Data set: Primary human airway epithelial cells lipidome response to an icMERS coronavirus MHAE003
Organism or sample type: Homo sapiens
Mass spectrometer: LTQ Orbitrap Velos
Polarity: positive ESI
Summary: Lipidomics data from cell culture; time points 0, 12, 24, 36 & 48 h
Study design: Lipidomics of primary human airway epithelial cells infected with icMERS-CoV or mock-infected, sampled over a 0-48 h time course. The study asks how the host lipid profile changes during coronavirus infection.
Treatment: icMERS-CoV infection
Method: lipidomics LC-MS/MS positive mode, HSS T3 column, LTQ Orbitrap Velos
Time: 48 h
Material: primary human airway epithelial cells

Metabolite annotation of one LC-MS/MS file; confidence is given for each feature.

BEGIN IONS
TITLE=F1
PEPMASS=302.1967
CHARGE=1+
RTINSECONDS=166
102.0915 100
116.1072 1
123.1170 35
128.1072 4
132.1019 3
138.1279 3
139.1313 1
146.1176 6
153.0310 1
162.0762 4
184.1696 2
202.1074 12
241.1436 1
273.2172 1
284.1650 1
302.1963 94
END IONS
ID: Likely formula C15H27NO5 ([M+H]+, ion C15H28NO5+). Estimated probability 0.95.
Chance of each structure for C15H27NO5 [M+H]+: CC1(C)CC(OC(=O)CCC(=O)O)CC(C)(C)N1CCO: 0.58 | CC1(C)CC(O)CC(C)(C)N1CCOC(=O)CCC(=O)O: 0.05 | CCON1C(C)(C)CC(OC(=O)CCC(=O)O)CC1(C)C: 0.04 | CC(O)N1C(C)(C)CC(OC(=O)CCC(=O)O)CC1(C)C: 0.03 | not listed: 0.30
Peak assignments: m/z 302.1963 precursor | m/z 202.1074 C9H16NO4+ | m/z 162.0762 C6H12NO4+ | m/z 146.1176 C7H16NO2+ | m/z 128.1072 C7H14NO+ | m/z 123.1170 C9H15+ | m/z 102.0915 C5H12NO+

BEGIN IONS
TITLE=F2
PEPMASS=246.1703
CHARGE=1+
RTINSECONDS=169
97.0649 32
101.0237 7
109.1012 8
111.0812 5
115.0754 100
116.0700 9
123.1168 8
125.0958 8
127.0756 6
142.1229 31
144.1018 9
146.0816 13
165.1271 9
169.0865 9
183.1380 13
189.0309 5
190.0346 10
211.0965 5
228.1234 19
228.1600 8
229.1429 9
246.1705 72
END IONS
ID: Best ion formula, uncertain: C12H24NO4+. Estimated probability 0.89.
Peak assignments: m/z 246.1705 precursor | m/z 229.1429 C12H21O4+ loss of NH3 | m/z 228.1600 C12H22NO3+ loss of H2O | m/z 183.1380 C11H19O2+ loss of CH5NO2 | m/z 169.0865 C9H13O3+ loss of C3H11NO | m/z 165.1271 C11H17O+ loss of CH7NO3 | m/z 146.0816 C6H12NO3+ | m/z 144.1018 C7H14NO2+ | m/z 142.1229 C8H16NO+ | m/z 127.0756 C7H11O2+ | m/z 125.0958 C8H13O+ | m/z 123.1168 C9H15+ | m/z 116.0700 C5H10NO2+ | m/z 115.0754 C6H11O2+ | m/z 111.0812 C7H11O+ | m/z 109.1012 C8H13+ | m/z 101.0237 C4H5O3+ | m/z 97.0649 C6H9O+

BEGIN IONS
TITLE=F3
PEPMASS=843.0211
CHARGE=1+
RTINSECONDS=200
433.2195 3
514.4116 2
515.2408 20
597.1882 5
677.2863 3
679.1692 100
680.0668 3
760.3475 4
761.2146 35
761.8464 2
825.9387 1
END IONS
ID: Unknown.

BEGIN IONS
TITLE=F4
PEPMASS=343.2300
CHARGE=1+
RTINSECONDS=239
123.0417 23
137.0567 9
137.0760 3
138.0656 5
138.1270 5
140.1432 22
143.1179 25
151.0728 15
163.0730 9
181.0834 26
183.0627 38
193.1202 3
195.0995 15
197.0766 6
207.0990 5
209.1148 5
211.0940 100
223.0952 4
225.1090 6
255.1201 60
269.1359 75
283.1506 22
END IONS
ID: No annotation.

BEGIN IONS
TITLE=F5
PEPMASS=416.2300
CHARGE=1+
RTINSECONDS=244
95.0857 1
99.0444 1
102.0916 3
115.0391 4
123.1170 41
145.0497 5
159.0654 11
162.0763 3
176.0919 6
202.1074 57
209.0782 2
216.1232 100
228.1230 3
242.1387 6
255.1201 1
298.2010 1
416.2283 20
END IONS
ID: Likely formula C20H33NO8 ([M+H]+, ion C20H34NO8+). Estimated probability 0.97.
Chance of each structure for C20H33NO8 [M+H]+: COC(=O)CCC(=O)OCCN1C(C)(C)CC(OC(=O)CCC(=O)O)CC1(C)C (in silico): 0.17 | not listed: 0.83
Peak assignments: m/z 416.2283 precursor | m/z 242.1387 C12H20NO4+ | m/z 216.1232 C10H18NO4+ | m/z 202.1074 C9H16NO4+ | m/z 176.0919 C7H14NO4+ | m/z 159.0654 C7H11O4+ | m/z 145.0497 C6H9O4+ | m/z 123.1170 C9H15+ | m/z 115.0391 C5H7O3+

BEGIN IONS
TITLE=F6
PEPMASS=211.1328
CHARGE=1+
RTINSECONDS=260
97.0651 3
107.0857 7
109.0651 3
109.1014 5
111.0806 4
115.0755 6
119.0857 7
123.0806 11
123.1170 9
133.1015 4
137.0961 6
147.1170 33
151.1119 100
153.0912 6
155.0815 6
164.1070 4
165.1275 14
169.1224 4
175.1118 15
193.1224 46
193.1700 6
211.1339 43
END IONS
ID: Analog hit: Methyl jasmonate | CCC=CCC1C(=O)CCC1CC(=O)OC | [M+H]+ | delta -14.0157 | -CH2. Ion C12H19O3+, neutral C12H18O3. The scaffold is a hypothesis.
Peak assignments: m/z 211.1339 precursor | m/z 193.1224 C12H17O2+ loss of H2O | m/z 175.1118 C12H15O+ loss of 2 H2O | m/z 165.1275 C11H17O+ loss of CH2O2 | m/z 151.1119 C10H15O+ loss of C2H4O2 | m/z 147.1170 C11H15+ loss of CH2O2 + H2O | m/z 137.0961 C9H13O+ loss of C3H6O2 | m/z 133.1015 C10H13+ loss of C2H6O3 | m/z 123.1170 C9H15+ loss of C3H4O3 | m/z 123.0806 C8H11O+ loss of C4H8O2 | m/z 119.0857 C9H11+ loss of C3H8O3 | m/z 111.0806 C7H11O+ | m/z 109.1014 C8H13+ | m/z 109.0651 C7H9O+ | m/z 107.0857 C8H11+ | m/z 97.0651 C6H9O+

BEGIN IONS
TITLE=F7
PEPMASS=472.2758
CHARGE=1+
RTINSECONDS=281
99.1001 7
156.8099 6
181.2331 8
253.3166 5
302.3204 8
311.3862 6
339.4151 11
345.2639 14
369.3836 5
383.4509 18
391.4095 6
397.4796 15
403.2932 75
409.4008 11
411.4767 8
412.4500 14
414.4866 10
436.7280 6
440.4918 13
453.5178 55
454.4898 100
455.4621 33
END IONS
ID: Not annotated.

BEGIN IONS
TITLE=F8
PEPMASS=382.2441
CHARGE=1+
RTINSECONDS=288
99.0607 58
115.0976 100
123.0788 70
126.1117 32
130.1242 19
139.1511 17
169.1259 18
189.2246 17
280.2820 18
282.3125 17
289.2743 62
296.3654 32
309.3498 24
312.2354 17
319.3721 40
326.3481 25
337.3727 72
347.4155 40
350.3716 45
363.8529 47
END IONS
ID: No annotation.

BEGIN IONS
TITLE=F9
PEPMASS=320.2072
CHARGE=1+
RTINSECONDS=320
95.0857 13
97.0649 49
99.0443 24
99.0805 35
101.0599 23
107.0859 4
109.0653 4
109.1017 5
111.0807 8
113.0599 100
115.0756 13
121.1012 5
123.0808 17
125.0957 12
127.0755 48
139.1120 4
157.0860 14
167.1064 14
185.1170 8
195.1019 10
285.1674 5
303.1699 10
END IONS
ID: Likely formula C15H26O6 ([M+NH4]+, ion C15H30NO6+). Estimated probability 0.95.
Chance of each structure for C15H26O6 [M+NH4]+: CC1(C)OCC(C2OC(C)(C)OC2C2COC(C)(C)O2)O1: 0.12 | not listed: 0.88
Peak assignments: m/z 185.1170 C10H17O3+ | m/z 167.1064 C10H15O2+ | m/z 157.0860 C8H13O3+ | m/z 139.1120 C9H15O+ | m/z 127.0755 C7H11O2+ | m/z 125.0957 C8H13O+ | m/z 123.0808 C8H11O+ | m/z 121.1012 C9H13+ | m/z 115.0756 C6H11O2+ | m/z 113.0599 C6H9O2+ | m/z 111.0807 C7H11O+ | m/z 109.1017 C8H13+ | m/z 109.0653 C7H9O+ | m/z 101.0599 C5H9O2+ | m/z 99.0805 C6H11O+ | m/z 99.0443 C5H7O2+ | m/z 97.0649 C6H9O+ | m/z 95.0857 C7H11+

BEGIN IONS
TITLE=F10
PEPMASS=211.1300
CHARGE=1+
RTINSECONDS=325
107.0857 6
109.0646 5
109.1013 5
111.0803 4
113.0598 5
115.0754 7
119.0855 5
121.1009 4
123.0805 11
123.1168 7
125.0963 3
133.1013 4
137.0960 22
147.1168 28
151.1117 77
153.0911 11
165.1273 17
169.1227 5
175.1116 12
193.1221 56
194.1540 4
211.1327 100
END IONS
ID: The ion is C12H19O3+. Estimated probability 0.92.
Peak assignments: m/z 211.1327 precursor | m/z 193.1221 C12H17O2+ loss of H2O | m/z 175.1116 C12H15O+ loss of 2 H2O | m/z 169.1227 C10H17O2+ loss of C2H2O | m/z 165.1273 C11H17O+ loss of CH2O2 | m/z 153.0911 C9H13O2+ loss of C3H6O | m/z 151.1117 C10H15O+ loss of C2H4O2 | m/z 147.1168 C11H15+ loss of CH2O2 + H2O | m/z 137.0960 C9H13O+ loss of C3H6O2 | m/z 133.1013 C10H13+ loss of C2H6O3 | m/z 123.1168 C9H15+ loss of C3H4O3 | m/z 123.0805 C8H11O+ loss of C4H8O2 | m/z 121.1009 C9H13+ loss of C3H6O3 | m/z 119.0855 C9H11+ loss of C3H8O3 | m/z 115.0754 C6H11O2+ loss of C6H8O | m/z 113.0598 C6H9O2+ loss of C6H10O | m/z 111.0803 C7H11O+ | m/z 109.1013 C8H13+ | m/z 109.0646 C7H9O+ | m/z 107.0857 C8H11+

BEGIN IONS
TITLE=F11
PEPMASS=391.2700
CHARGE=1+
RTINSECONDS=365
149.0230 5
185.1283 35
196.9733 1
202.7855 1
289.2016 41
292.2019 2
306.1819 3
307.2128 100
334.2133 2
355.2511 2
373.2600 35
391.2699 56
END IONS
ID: Likely formula C21H34N4O3 ([M+H]+, ion C21H35N4O3+). Estimated probability 0.93.
Chance of each structure for C21H34N4O3 [M+H]+: CCCCC(=O)Nc1cc(NC(=O)CCCC)c(NC(=O)CCCC)cc1N (in silico): 0.13 | CC(C)(C)C(=O)Nc1cc(NC(=O)C(C)(C)C)c(NC(=O)C(C)(C)C)cc1N (in silico): 0.05 | not listed: 0.82
Peak assignments: m/z 391.2699 precursor | m/z 373.2600 C21H33N4O2+ loss of H2O | m/z 307.2128 C16H27N4O2+ loss of C5H8O | m/z 289.2016 C16H25N4O+ | m/z 185.1283 C9H17N2O2+ | m/z 149.0230 C8H5O3+

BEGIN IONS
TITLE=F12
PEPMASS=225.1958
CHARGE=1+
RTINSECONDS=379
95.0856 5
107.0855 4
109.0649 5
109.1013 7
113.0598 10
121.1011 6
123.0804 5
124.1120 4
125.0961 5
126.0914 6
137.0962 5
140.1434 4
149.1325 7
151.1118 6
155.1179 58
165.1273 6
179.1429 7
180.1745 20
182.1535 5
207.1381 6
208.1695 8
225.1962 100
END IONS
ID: Likely formula C13H24N2O ([M+H]+, ion C13H25N2O+). Estimated probability 0.80.
Peak assignments: m/z 225.1962 precursor | m/z 208.1695 C13H22NO+ loss of NH3 | m/z 182.1535 C11H20NO+ loss of C2H5N | m/z 180.1745 C12H22N+ loss of CH3NO | m/z 179.1429 C12H19O+ loss of CH6N2 | m/z 165.1273 C11H17O+ loss of C2H8N2 | m/z 155.1179 C8H15N2O+ loss of C5H10 | m/z 151.1118 C10H15O+ loss of C3H10N2 | m/z 149.1325 C11H17+ loss of C2H8N2O | m/z 140.1434 C9H18N+ loss of C4H7NO | m/z 137.0962 C9H13O+ loss of C4H12N2 | m/z 126.0914 C7H12NO+ loss of C6H13N | m/z 125.0961 C8H13O+ | m/z 124.1120 C8H14N+ | m/z 123.0804 C8H11O+ | m/z 121.1011 C9H13+ | m/z 109.1013 C8H13+ | m/z 109.0649 C7H9O+ | m/z 107.0855 C8H11+ | m/z 95.0856 C7H11+

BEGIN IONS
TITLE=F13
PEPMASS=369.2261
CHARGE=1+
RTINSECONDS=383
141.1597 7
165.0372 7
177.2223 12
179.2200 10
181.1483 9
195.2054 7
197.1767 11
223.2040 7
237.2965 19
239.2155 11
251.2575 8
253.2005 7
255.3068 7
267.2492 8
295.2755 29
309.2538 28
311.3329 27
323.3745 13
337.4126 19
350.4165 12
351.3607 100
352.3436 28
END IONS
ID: Not annotated.

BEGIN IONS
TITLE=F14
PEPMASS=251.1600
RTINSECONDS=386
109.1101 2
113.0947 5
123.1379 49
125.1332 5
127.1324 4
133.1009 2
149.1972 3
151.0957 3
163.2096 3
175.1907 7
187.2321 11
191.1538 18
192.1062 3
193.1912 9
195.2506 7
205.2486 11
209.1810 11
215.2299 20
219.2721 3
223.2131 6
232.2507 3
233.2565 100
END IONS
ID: Unknown.

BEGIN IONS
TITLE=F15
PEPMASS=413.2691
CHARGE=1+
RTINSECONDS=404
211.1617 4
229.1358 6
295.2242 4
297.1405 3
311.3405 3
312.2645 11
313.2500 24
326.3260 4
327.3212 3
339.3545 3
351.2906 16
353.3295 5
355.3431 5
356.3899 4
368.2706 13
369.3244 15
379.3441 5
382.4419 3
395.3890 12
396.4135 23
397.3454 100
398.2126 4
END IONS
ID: Not annotated.

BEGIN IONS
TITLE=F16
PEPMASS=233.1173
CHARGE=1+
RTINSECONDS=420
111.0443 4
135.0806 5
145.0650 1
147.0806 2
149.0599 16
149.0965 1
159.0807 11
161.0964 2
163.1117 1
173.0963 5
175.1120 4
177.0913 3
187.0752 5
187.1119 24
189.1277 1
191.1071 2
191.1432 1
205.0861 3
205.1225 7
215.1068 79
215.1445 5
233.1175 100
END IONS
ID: The ion is C14H17O3+. Estimated probability 0.99.
Peak assignments: m/z 233.1175 precursor | m/z 215.1068 C14H15O2+ loss of H2O | m/z 205.1225 C13H17O2+ loss of CO | m/z 205.0861 C12H13O3+ loss of C2H4 | m/z 187.1119 C13H15O+ loss of CH2O2 | m/z 187.0752 C12H11O2+ loss of C2H6O | m/z 177.0913 C11H13O2+ loss of C3H4O | m/z 175.1120 C12H15O+ loss of C2H2O2 | m/z 173.0963 C12H13O+ loss of C2H4O2 | m/z 159.0807 C11H11O+ loss of C3H6O2 | m/z 149.0599 C9H9O2+ loss of C5H8O | m/z 135.0806 C9H11O+ loss of C5H6O2 | m/z 111.0443 C6H7O2+

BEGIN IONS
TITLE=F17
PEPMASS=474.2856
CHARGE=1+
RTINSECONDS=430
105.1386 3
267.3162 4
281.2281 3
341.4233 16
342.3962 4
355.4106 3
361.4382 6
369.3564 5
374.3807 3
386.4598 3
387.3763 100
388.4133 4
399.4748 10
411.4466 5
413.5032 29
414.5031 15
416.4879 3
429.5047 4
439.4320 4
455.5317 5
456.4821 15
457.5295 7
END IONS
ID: Not annotated.

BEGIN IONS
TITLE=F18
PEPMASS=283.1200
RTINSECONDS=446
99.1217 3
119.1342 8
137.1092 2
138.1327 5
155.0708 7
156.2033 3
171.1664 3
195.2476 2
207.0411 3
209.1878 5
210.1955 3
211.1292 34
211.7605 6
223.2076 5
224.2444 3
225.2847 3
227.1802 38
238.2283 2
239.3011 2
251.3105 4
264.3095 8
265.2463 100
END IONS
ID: Unassigned.

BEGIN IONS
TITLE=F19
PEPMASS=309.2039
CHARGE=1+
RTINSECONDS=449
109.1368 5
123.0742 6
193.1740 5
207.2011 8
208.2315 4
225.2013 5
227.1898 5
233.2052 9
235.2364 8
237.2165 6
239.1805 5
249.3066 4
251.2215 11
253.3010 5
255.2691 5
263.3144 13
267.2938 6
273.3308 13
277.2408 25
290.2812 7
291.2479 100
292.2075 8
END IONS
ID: Not annotated.

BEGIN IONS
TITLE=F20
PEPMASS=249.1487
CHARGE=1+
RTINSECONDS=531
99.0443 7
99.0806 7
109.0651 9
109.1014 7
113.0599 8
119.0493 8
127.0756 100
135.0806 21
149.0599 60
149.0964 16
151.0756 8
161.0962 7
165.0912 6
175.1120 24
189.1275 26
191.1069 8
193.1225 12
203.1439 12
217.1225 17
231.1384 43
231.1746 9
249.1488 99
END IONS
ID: The ion is C15H21O3+. Estimated probability 0.92.
Peak assignments: m/z 249.1488 precursor | m/z 231.1384 C15H19O2+ loss of H2O | m/z 217.1225 C14H17O2+ loss of CH4O | m/z 203.1439 C14H19O+ loss of CH2O2 | m/z 193.1225 C12H17O2+ loss of C3H4O | m/z 191.1069 C12H15O2+ loss of C3H6O | m/z 189.1275 C13H17O+ loss of C2H4O2 | m/z 175.1120 C12H15O+ loss of C3H6O2 | m/z 165.0912 C10H13O2+ loss of C5H8O | m/z 161.0962 C11H13O+ loss of C4H8O2 | m/z 151.0756 C9H11O2+ loss of C6H10O | m/z 149.0964 C10H13O+ | m/z 149.0599 C9H9O2+ | m/z 135.0806 C9H11O+ | m/z 127.0756 C7H11O2+ | m/z 119.0493 C8H7O+ | m/z 113.0599 C6H9O2+ | m/z 109.1014 C8H13+ | m/z 109.0651 C7H9O+ | m/z 99.0806 C6H11O+ | m/z 99.0443 C5H7O2+

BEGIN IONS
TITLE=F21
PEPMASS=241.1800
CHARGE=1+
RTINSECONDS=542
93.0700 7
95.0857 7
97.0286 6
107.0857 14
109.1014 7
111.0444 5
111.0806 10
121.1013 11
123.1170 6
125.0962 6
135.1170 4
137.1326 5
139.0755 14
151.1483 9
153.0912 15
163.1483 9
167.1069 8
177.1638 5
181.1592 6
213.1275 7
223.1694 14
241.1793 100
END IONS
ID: The ion is C14H25O3+. Estimated probability 1.00.
Peak assignments: m/z 241.1793 precursor | m/z 223.1694 C14H23O2+ loss of H2O | m/z 181.1592 C12H21O+ loss of C2H4O2 | m/z 177.1638 C13H21+ loss of CH2O2 + H2O | m/z 167.1069 C10H15O2+ loss of C4H10O | m/z 163.1483 C12H19+ loss of C2H6O3 | m/z 153.0912 C9H13O2+ loss of C5H12O | m/z 151.1483 C11H19+ loss of C3H6O3 | m/z 139.0755 C8H11O2+ | m/z 137.1326 C10H17+ | m/z 135.1170 C10H15+ | m/z 125.0962 C8H13O+ | m/z 123.1170 C9H15+ | m/z 121.1013 C9H13+ | m/z 111.0806 C7H11O+ | m/z 111.0444 C6H7O2+ | m/z 109.1014 C8H13+ | m/z 107.0857 C8H11+ | m/z 97.0286 C5H5O2+ | m/z 95.0857 C7H11+ | m/z 93.0700 C7H9+

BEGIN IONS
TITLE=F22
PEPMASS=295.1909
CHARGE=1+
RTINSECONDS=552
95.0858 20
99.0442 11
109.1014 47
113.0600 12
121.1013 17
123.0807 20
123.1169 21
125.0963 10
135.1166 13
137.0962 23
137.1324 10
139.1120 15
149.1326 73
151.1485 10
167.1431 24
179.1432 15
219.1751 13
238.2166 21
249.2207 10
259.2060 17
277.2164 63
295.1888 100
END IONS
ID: The ion is C17H27O4+. Estimated probability 0.98.
Peak assignments: m/z 295.1888 precursor | m/z 219.1751 C15H23O+ loss of C2H4O3 | m/z 179.1432 C12H19O+ | m/z 167.1431 C11H19O+ | m/z 151.1485 C11H19+ | m/z 149.1326 C11H17+ | m/z 139.1120 C9H15O+ | m/z 137.1324 C10H17+ | m/z 137.0962 C9H13O+ | m/z 135.1166 C10H15+ | m/z 125.0963 C8H13O+ | m/z 123.1169 C9H15+ | m/z 123.0807 C8H11O+ | m/z 121.1013 C9H13+ | m/z 113.0600 C6H9O2+ | m/z 109.1014 C8H13+ | m/z 99.0442 C5H7O2+ | m/z 95.0858 C7H11+

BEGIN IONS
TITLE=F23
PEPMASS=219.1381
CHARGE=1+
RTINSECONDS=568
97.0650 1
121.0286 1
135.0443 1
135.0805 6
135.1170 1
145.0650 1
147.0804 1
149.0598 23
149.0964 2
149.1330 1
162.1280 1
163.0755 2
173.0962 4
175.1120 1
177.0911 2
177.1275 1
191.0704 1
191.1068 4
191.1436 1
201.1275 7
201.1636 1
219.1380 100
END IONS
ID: The ion is C14H19O2+. Estimated probability 0.92.
Peak assignments: m/z 219.1380 precursor | m/z 201.1275 C14H17O+ loss of H2O | m/z 191.1436 C13H19O+ loss of CO | m/z 191.1068 C12H15O2+ loss of C2H4 | m/z 177.1275 C12H17O+ loss of C2H2O | m/z 177.0911 C11H13O2+ loss of C3H6 | m/z 175.1120 C12H15O+ loss of C2H4O | m/z 173.0962 C12H13O+ loss of C2H6O | m/z 163.0755 C10H11O2+ loss of C4H8 | m/z 149.0964 C10H13O+ loss of C4H6O | m/z 149.0598 C9H9O2+ loss of C5H10 | m/z 147.0804 C10H11O+ loss of C4H8O | m/z 135.1170 C10H15+ loss of C4H4O2 | m/z 135.0805 C9H11O+ loss of C5H8O | m/z 121.0286 C7H5O2+ loss of C7H14 | m/z 97.0650 C6H9O+

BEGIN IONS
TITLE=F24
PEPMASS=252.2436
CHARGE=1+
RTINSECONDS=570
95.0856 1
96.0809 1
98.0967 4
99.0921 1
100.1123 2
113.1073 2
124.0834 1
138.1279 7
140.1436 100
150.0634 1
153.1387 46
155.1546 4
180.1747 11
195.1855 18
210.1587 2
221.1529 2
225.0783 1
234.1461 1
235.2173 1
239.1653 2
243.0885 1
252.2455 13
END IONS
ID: Likely formula C15H29N3 ([M+H]+, ion C15H30N3+). Estimated probability 0.98.
Peak assignments: m/z 252.2455 precursor | m/z 195.1855 C12H23N2+ loss of C3H7N | m/z 180.1747 C12H22N+ loss of C3H8N2 | m/z 153.1387 C9H17N2+ loss of C6H13N | m/z 140.1436 C9H18N+ | m/z 138.1279 C9H16N+ | m/z 98.0967 C6H12N+

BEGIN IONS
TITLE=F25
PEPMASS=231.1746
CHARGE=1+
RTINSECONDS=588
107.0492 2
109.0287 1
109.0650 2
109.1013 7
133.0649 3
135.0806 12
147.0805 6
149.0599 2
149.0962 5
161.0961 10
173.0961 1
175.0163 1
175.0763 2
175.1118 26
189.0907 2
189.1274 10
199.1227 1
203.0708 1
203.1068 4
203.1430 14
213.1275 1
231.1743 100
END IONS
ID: The ion is C16H23O+. Estimated probability 0.99.
Peak assignments: m/z 231.1743 precursor | m/z 203.1430 C14H19O+ loss of C2H4 | m/z 189.1274 C13H17O+ loss of C3H6 | m/z 175.1118 C12H15O+ loss of C4H8 | m/z 161.0961 C11H13O+ loss of C5H10 | m/z 149.0962 C10H13O+ loss of C6H10 | m/z 147.0805 C10H11O+ loss of C6H12 | m/z 135.0806 C9H11O+ loss of C7H12 | m/z 133.0649 C9H9O+ loss of C7H14 | m/z 109.1013 C8H13+ | m/z 109.0650 C7H9O+ | m/z 107.0492 C7H7O+
